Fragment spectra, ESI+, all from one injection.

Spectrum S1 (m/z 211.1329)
57.0702 11 C4H9+
69.0700 14 C5H9+
111.0441 9 C6H7O2+
123.0441 6 C7H7O2+
133.1012 7
135.0805 7 C9H11O+
137.0598 9 C8H9O2+
155.0703 13 C8H11O3+
161.0961 12 C11H13O+
170.0809 5
175.1118 8 C12H15O+
179.1066 5 C11H15O2+
193.1224 11 C12H17O2+
211.1326 100 precursor
Interpretation: The ion is best explained as C12H19O3+. Retention time: 237 s.

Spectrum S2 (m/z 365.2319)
109.1012 39 C8H13+
119.0855 31 C9H11+
121.1012 36
123.0441 36 C7H7O2+
145.1012 32 C11H13+
147.1168 25 C11H15+
151.0728 84
187.1482 27 C14H19+
189.1639 54 C14H21+
221.1167 25 C13H17O3+
311.2000 33 C21H27O2+
319.0602 28
329.2108 100 C21H29O3+
347.2214 66 C21H31O4+
Interpretation: C21H33O5+; most likely C21H32O5 as [M+H]+. No structure assigned. Retention time: 237 s.

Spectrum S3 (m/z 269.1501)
84.0808 7 C5H10N+
86.0964 3
96.0807 28 C6H10N+
98.0964 4
138.0185 3
167.1543 7 C10H19N2+
195.1492 64 C11H19N2O+
196.1527 4
223.1441 45 C12H19N2O2+
241.1546 100 C12H21N2O3+
242.1580 7
269.1501 31 precursor
Interpretation: C13H21N2O4+; most likely C13H20N2O4 as [M+H]+. No structure assigned. Retention time: 238 s.
Possible structures for C13H20N2O4 [M+H]+ (probability): Gramipiperazine B, CCC(C)C1NC(=O)C2CCCC(C(=O)O)N2C1=O (0.25); CC(C)CC1NC(=O)C2CCCC(C(=O)O)N2C1=O (in silico) (0.03); something else (0.72)

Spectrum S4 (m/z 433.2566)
81.0700 2 C6H9+
93.0700 1 C7H9+
95.0857 2 C7H11+
97.0647 2 C6H9O+
109.0647 1 C7H9O+
123.0552 3
150.0913 1
151.0733 1 C7H12NaO2+
251.0902 2
373.2349 15 C21H34NaO4+
374.2388 2
378.0514 3
415.1711 4
433.2572 100 precursor
Interpretation: Ion formula C23H38NaO6+; adduct and structure open. Retention time: 238 s.

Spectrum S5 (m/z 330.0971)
145.0284 25 C9H5O2+
150.0549 7 C8H8NO2+
177.0546 100 C10H9O3+
178.0581 6
188.0707 4
206.0813 6 C11H12NO3+
Interpretation: Ion formula C17H16NO6+; adduct and structure open. Retention time: 238 s.

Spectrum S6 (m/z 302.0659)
81.0700 3
86.0964 4
151.0731 3
163.0728 4
177.0896 3
228.0657 4 C13H10NO3+
231.0652 18 C13H11O4+
256.0600 5 C14H10NO4+
257.0441 5 C14H9O5+
261.0756 12
261.1094 6
284.0553 76 C15H10NO5+
285.0580 7
302.0658 100 precursor
Interpretation: C15H12NO6+; most likely C15H11NO6 as [M+H]+. No structure assigned. Retention time: 238 s.

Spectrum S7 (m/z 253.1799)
81.0699 37 C6H9+
95.0855 36 C7H11+
119.0856 26 C9H11+
123.0804 77 C8H11O+
133.1012 31
161.1325 31 C12H17+
175.1481 26 C13H19+
177.1274 86 C12H17O+
189.1638 41 C14H21+
205.1587 100 C14H21O+
212.1283 32
217.1587 54 C15H21O+
235.1693 81 C15H23O2+
253.1792 57 precursor
Interpretation: Ion formula C15H25O3+; adduct and structure open. Retention time: 239 s.

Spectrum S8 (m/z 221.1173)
95.0855 10 C7H11+
105.0699 12 C8H9+
109.1012 11 C8H13+
119.0856 25 C9H11+
133.1012 30
143.0856 14 C11H11+
147.1169 20 C11H15+
157.1012 25 C12H13+
161.0961 82 C11H13O+
161.1323 12
175.1118 95 C12H15O+
177.1274 14 C12H17O+
203.1067 46 C13H15O2+
221.1170 100 precursor
Interpretation: Ion formula C13H17O3+; adduct and structure open. Retention time: 240 s.

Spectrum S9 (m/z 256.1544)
99.0441 21 C5H7O2+
119.0855 9 C9H11+
133.1012 16
161.0961 31 C11H13O+
175.1117 53 C12H15O+
177.1273 15 C12H17O+
179.1065 10
193.1224 46 C12H17O2+
203.1066 59 C13H15O2+
221.1172 100 C13H17O3+
222.1205 8
227.1272 9
239.1277 75 C13H19O4+
240.1312 7
Interpretation: Level 3: related to the [M+NH4]+ ion of Ambrosic acid, C=C(C(=O)O)C1CC2(C)C(=O)CCC23OC1CC3C, with -C2H2 (-26.0157 Da). Likely C13H18O4, observed as [M+NH4]+. The formula is firmer than the structure. Retention time: 241 s.

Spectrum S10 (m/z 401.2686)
81.0699 76 C6H9+
93.0700 79 C7H9+
95.0856 100 C7H11+
105.0699 47 C8H9+
107.0856 87 C8H11+
109.1012 73 C8H13+
119.0856 52 C9H11+
121.1012 60
133.1013 55
135.1168 50 C10H15+
145.1012 45 C11H13+
365.2474 55 C25H33O2+
383.2579 71 C25H35O3+
401.2686 81 precursor
Interpretation: Level 3: related to the [M+H-H2O]+ ion of terpestacin, CC1=CCC2(C)C(=O)C(O)=C(C(C)CO)C2CC=C(C)C(O)CCC(C)=CCC1, with +O (+15.9949 Da). Ion formula C25H37O4+. Suggests an extra oxygen (hydroxylated or oxidized form). The link is tentative. Retention time: 243 s.

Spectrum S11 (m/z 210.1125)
69.0700 3
112.0393 16 C5H6NO2+
150.0546 4
151.0390 6 C8H7O3+
151.1117 3
154.0498 100 C7H8NO3+
155.0533 4
163.0388 3
164.1066 6 C10H14NO+
167.0703 4 C9H11O3+
168.0651 13 C8H10NO3+
210.1122 11 precursor
Interpretation: Ion formula C11H16NO3+; adduct and structure open. Retention time: 244 s.

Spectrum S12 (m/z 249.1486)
93.0699 13 C7H9+
95.0855 7 C7H11+
109.1012 7 C8H13+
111.0805 15 C7H11O+
121.0648 7 C8H9O+
125.0961 7 C8H13O+
139.0754 6 C8H11O2+
147.0805 16 C10H11O+
151.1118 46 C10H15O+
161.1325 9 C12H17+
165.0547 32 C9H9O3+
175.1482 8 C13H19+
203.1432 25 C14H19O+
249.1484 100 precursor
Interpretation: Ion formula C15H21O3+; adduct and structure open. Retention time: 245 s.

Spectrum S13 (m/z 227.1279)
79.0542 6 C6H7+
81.0699 8 C6H9+
83.0855 6 C6H11+
93.0699 10 C7H9+
95.0855 18 C7H11+
107.0855 13 C8H11+
119.0855 6 C9H11+
121.1012 10
135.1168 42 C10H15+
145.1012 19 C11H13+
163.1117 71 C11H15O+
181.1221 19 C11H17O2+
209.1168 8 C12H17O3+
227.1276 100 precursor
Interpretation: C12H19O4+; most likely C12H18O4 as [M+H]+. No structure assigned. Retention time: 246 s.

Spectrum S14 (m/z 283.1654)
84.0808 7 C5H10N+
98.0964 5 C6H12N+
110.0964 34 C7H12N+
112.1121 4
177.0883 4
181.1700 4 C11H21N2+
209.1648 41 C12H21N2O+
210.1682 3
237.1597 27 C13H21N2O2+
255.1703 100 C13H23N2O3+
256.1736 9
283.1652 87 precursor
Interpretation: Ion formula C14H23N2O4+; adduct and structure open. Likely class: Carboxylic acids and derivatives. Retention time: 247 s.

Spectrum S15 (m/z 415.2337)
58.0654 100 C3H8N+
115.0866 14 C5H11N2O+
132.0807 17 C9H10N+
134.0964 15
141.0658 51
160.0756 94 C10H10NO+
169.0607 65
171.1491 19 C9H19N2O+
217.0971 29 C12H13N2O2+
238.1549 30 C12H20N3O2+
256.1809 15 C16H22N3+
302.1499 19 C16H20N3O3+
312.1704 36 C18H22N3O2+
415.2340 37 precursor
Interpretation: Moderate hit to Tentoxin, CC(C)CC1NC(=O)C(C)N(C)C(=O)CNC(=O)C(=Cc2ccccc2)N(C)C1=O; C22H30N4O4 as [M+H]+. The formula is firmer than the structure. Retention time: 248 s.

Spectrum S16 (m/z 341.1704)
84.0807 15 C5H10N+
168.1018 44 C9H14NO2+
184.1331 9 C10H18NO2+
196.0968 3 C10H14NO3+
221.1647 4 C13H21N2O+
249.1596 6 C14H21N2O2+
267.1702 62 C14H23N2O3+
268.1735 6
295.1650 45 C15H23N2O4+
296.1684 5
313.1755 48 C15H25N2O5+
314.1788 5
323.1598 17 C16H23N2O5+
341.1701 100 precursor
Interpretation: C16H25N2O6+; most likely C16H24N2O6 as [M+H]+. No structure assigned. Retention time: 248 s.

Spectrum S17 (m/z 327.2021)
58.0654 100 C3H8N+
86.0964 10 C5H12N+
100.0394 4
129.0658 5 C5H9N2O2+
171.1492 22 C9H19N2O+
196.1452 4
199.1443 20 C10H19N2O2+
210.1602 7 C11H20N3O+
214.1187 55 C9H16N3O3+
224.1394 18 C11H18N3O2+
238.1551 26 C12H20N3O2+
242.1500 7 C11H20N3O3+
270.1814 5 C13H24N3O3+
327.2053 19 precursor
Interpretation: C15H27N4O4+; most likely C15H26N4O4 as [M+H]+. No structure assigned. Retention time: 249 s.

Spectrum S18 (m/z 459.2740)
85.0628 12
113.0574 11
123.0780 12
173.0935 10
281.1537 10 C19H21O2+
309.1847 11 C21H25O2+
327.1954 16 C21H27O3+
335.2004 14
405.2418 33 C27H33O3+
423.2526 89 C27H35O4+
424.2563 18
441.2628 70 C27H37O5+
442.2666 12
459.2745 100 precursor
Interpretation: Ion formula C27H39O6+; adduct and structure open. Likely class: Steroids and steroid derivatives. Retention time: 250 s.

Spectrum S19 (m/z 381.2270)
71.0492 29 C4H7O+
107.0856 43 C8H11+
125.0962 59 C8H13O+
127.1118 40 C8H15O+
145.1012 39 C11H13+
173.0962 31 C12H13O+
187.0755 84 C12H11O2+
191.1068 75 C12H15O2+
193.1589 38 C13H21O+
211.1691 39 C13H23O2+
277.1434 28 C16H21O4+
327.1952 29 C21H27O3+
345.2060 45 C21H29O4+
363.2165 100 C21H31O5+
Interpretation: The ion is best explained as C21H33O6+. Retention time: 251 s.

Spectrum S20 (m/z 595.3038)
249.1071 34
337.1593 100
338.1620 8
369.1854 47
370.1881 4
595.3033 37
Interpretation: No annotation. Retention time: 252 s.

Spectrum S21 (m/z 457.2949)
71.0493 100 C4H7O+
83.0855 44 C6H11+
97.0648 29 C6H9O+
111.0805 75 C7H11O+
121.1012 35
173.0962 56 C12H13O+
263.1431 38
265.1589 39 C19H21O+
281.1535 31 C19H21O2+
293.1894 34 C21H25O+
351.1950 41
421.2332 80
439.2375 55
457.2964 44 precursor
Interpretation: Ion formula C28H41O5+; adduct and structure open. Retention time: 253 s.

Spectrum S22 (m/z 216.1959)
69.0699 22 C5H9+
81.0699 28 C6H9+
83.0855 51 C6H11+
95.0855 20 C7H11+
97.0648 17 C6H9O+
97.1012 40 C7H13+
107.0855 27 C8H11+
111.0804 17 C7H11O+
121.1012 23
125.0961 16
163.1481 100 C12H19+
181.1587 59 C12H21O+
198.1853 30 C12H24NO+
216.1958 19 precursor
Interpretation: Ion formula C12H26NO2+; adduct and structure open. Retention time: 255 s.

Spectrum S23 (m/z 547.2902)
67.0544 26 C5H7+
85.0648 70 C5H9O+
95.0492 36 C6H7O+
113.0597 78 C6H9O2+
265.1587 43 C19H21O+
283.1693 59 C19H23O2+
295.2050 30 C21H27O+
313.2162 95 C21H29O2+
367.2265 20 C24H31O3+
407.2582 31 C27H35O3+
425.2682 48 C27H37O4+
471.2376 47 C27H35O7+
529.2800 100 C30H41O8+
547.2889 90 precursor
Interpretation: Ion formula C30H43O9+; adduct and structure open. Retention time: 255 s.

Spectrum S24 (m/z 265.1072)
83.0491 14 C5H7O+
135.0441 6 C8H7O2+
139.0390 59 C7H7O3+
159.0803 4
177.0910 5 C11H13O2+
188.0832 4
191.1067 4 C12H15O2+
203.1067 100 C13H15O2+
204.1101 8
219.1014 7 C13H15O3+
247.0965 21 C14H15O4+
265.1071 23 precursor
Interpretation: Ion formula C14H17O5+; adduct and structure open. Retention time: 256 s.

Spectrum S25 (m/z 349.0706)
289.0495 8
303.0651 48 C19H11O4+
304.0685 6
321.0757 5 C19H13O5+
331.0600 8 C20H11O5+
349.0705 100 precursor
Interpretation: C20H13O6+; most likely C20H12O6 as [M+H]+. No structure assigned. Retention time: 256 s.
Possible structures for C20H12O6 [M+H]+ (probability): O=c1ccc2c3c4c(c(O)cc3c3ccc(O)c1c3-2)C(O)C1OC1C=4O (0.18); Daldinone B, O=C1C(O)c2c(O)cc3c(c2C2OC12)-c1ccc(O)c2c(O)ccc-3c12 (0.04); Altertoxin III, O=C1c2c(O)ccc3c2C(c2ccc(O)c4c2C3C2OC2C4=O)C2OC12 (0.04); O=C1c2c(O)ccc3c2C(C2OC12)C1c2c-3ccc(O)c2C(=O)C2OC21 (in silico) (0.04); something else (0.70)

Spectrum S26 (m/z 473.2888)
71.0492 100 C4H7O+
81.0699 51 C6H9+
83.0855 48 C6H11+
95.0856 49 C7H11+
97.0649 79 C6H9O+
107.0856 39 C8H11+
109.1012 58 C8H13+
111.0805 75 C7H11O+
121.1012 43
189.0912 42 C12H13O2+
229.1224 42 C15H17O2+
437.2773 49
455.2794 63 C28H39O5+
473.2914 86 precursor
Interpretation: Ion formula C28H41O6+; adduct and structure open. Retention time: 256 s.

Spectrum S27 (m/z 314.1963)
149.0598 18 C9H9O2+
155.0703 31 C8H11O3+
173.0962 53
173.1324 25 C13H17+
177.0892 16
187.1481 19 C14H19+
215.1431 43 C15H19O+
233.1537 84 C15H21O2+
243.1380 66 C16H19O2+
251.1642 93 C15H23O3+
261.1487 100 C16H21O3+
272.0920 19
279.1591 39 C16H23O4+
297.1696 36 C16H25O5+
Interpretation: Ion formula C16H28NO5+; adduct and structure open. Retention time: 257 s.

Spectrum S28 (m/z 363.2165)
71.0492 79 C4H7O+
109.1012 45 C8H13+
119.0856 37 C9H11+
145.1013 48 C11H13+
161.0961 52 C11H13O+
187.0755 73 C12H11O2+
187.1482 45 C14H19+
189.0910 67 C12H13O2+
217.1223 37 C14H17O2+
303.1569 50
321.1675 36
327.1952 77 C21H27O3+
345.2059 100 C21H29O4+
363.2182 82 precursor
Interpretation: Ion formula C21H31O5+; adduct and structure open. Retention time: 257 s.

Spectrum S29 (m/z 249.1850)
67.0544 9 C5H7+
93.0699 13 C7H9+
95.0856 19 C7H11+
105.0700 16 C8H9+
107.0855 9 C8H11+
109.1012 31 C8H13+
119.0856 23 C9H11+
121.0648 9 C8H9O+
133.1012 20
179.1067 9 C11H15O2+
189.1638 100 C14H21+
213.1637 11 C16H21+
231.1743 18 C16H23O+
249.1850 87 precursor
Interpretation: Ion formula C16H25O2+; adduct and structure open. Retention time: 258 s.

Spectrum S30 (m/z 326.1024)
86.0965 11
91.0543 6 C7H7+
95.0856 3
117.0699 5 C9H9+
145.0649 8 C10H9O+
150.0914 29
151.0948 4
173.0598 100 C11H9O2+
174.0632 5
233.1656 3
Interpretation: Ion formula C18H16NO5+; adduct and structure open. Likely class: Benzene and substituted derivatives. Retention time: 259 s.

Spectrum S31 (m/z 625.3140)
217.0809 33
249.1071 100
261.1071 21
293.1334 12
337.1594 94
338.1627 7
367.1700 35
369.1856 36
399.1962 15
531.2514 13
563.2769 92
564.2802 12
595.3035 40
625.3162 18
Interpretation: Unknown. Retention time: 260 s.

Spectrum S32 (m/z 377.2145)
145.1012 4
163.0727 39 C6H7N6+
173.1326 4
177.0884 95 C7H9N6+
178.0925 4
207.0990 100 C8H11N6O+
208.1024 6
239.1251 13
253.1404 5 C9H21N2O6+
269.1358 20
283.1515 29 C11H19N6O3+
301.1629 4 C11H21N6O4+
359.1467 6
Interpretation: Level 2: C14H28N6O6 | [M+H]+ | COCN(CO)c1nc(N(COC)COC)nc(N(COC)COC)n1. Retention time: 260 s.

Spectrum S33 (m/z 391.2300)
149.0233 4
177.0884 100 C7H9N6+
178.0925 4
207.0990 85 C8H11N6O+
208.1022 4
253.1409 4
283.1514 38
Interpretation: Hexa(methoxymethyl)melamine, C15H30N6O6, [M+H]+, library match (level 2). SMILES COCN(COC)c1nc(N(COC)COC)nc(N(COC)COC)n1. Retention time: 262 s.

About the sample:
Source: Alternaria
Instrument: Q Exactive
Sample: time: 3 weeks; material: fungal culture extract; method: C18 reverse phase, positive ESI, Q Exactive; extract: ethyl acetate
Project: Chemical and Genetic Fungal Diversity
Keywords: LCMS, ALTERNARIA
